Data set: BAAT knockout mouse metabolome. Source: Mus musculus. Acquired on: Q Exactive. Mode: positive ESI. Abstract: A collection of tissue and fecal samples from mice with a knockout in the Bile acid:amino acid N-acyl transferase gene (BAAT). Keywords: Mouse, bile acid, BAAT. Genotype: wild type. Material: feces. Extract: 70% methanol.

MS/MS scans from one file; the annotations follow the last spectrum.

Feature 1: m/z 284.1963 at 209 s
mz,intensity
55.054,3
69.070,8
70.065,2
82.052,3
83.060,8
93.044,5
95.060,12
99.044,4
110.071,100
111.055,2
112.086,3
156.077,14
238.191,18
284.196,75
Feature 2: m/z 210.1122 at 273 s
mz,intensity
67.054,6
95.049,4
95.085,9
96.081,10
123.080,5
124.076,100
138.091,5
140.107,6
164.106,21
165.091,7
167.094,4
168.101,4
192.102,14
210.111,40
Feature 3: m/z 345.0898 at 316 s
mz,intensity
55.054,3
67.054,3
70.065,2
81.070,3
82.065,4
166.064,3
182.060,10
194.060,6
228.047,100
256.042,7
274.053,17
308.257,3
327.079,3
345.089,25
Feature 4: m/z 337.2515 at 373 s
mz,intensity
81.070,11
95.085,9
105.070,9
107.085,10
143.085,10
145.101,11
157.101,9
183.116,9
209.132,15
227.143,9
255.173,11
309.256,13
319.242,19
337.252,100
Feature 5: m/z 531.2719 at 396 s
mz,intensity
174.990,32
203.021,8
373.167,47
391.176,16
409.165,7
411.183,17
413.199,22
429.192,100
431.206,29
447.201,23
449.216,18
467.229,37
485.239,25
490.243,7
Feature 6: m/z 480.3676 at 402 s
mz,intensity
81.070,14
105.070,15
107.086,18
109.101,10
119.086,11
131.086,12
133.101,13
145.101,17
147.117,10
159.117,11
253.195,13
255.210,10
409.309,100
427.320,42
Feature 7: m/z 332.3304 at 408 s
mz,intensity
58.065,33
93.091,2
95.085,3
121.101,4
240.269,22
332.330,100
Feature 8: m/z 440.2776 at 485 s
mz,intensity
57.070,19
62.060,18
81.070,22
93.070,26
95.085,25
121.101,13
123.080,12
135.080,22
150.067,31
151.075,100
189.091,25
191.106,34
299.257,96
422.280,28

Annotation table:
1 (284.1963): Assigned ions: 238.191 C13H24N3O+, 110.071 C5H8N3+. Ion C14H26N3O3+, likely [M+H]+ of C14H25N3O3; structure open. Class: Carboxylic acids and derivatives. (p = 0.95)
2 (210.1122): Peaks explained: 192.102 C11H14NO2+, 124.076 C7H10NO+, 96.081 C6H10N+, 95.085 C7H11+. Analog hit: pantothenic acid | CC(C)(CO)C(O)C(=O)NCCC(=O)O | [M+H-2H2O]+ | delta +26.0157 | +C2H2. That gives C11H16NO3+. The scaffold is a hypothesis.
3 (345.0898): Ion C17H17N2O4S+, likely [M+H]+ of C17H16N2O4S; structure open.
4 (337.2515): Level 3: related to the [M+H-2H2O]+ ion of 7-hydroxy-10-(hydroxymethyl)-4,8,11,15-tetramethylbicyclo[11.2.0]pentadeca-4,8,14-trien-6-one, CC1=CC(=O)C(O)C(C)=CC(CO)C(C)CC2C=C(C)C2CC1, with +C4H6 (+54.0470 Da). Ion formula C24H33O+. The link is tentative.
5 (531.2719): Unassigned.
6 (480.3676): Fragment formulas: 427.320 C28H43O3+, 409.309 C28H41O2+, 145.101 C11H13+, 107.086 C8H11+. Composition C28H50NO5+; not identified further. Class: Steroids and steroid derivatives. (p = 0.99)
7 (332.3304): Fragments: 240.269 C16H34N+, 58.065 C3H8N+. Composition C23H42N+; not identified further. Class: Benzene and substituted derivatives. (p = 1.00)
8 (440.2776): Level 3: LPE 15:0 | C20H42NO7P | [M+H]+. The spectrum gives chain length, not branching or attachment site.
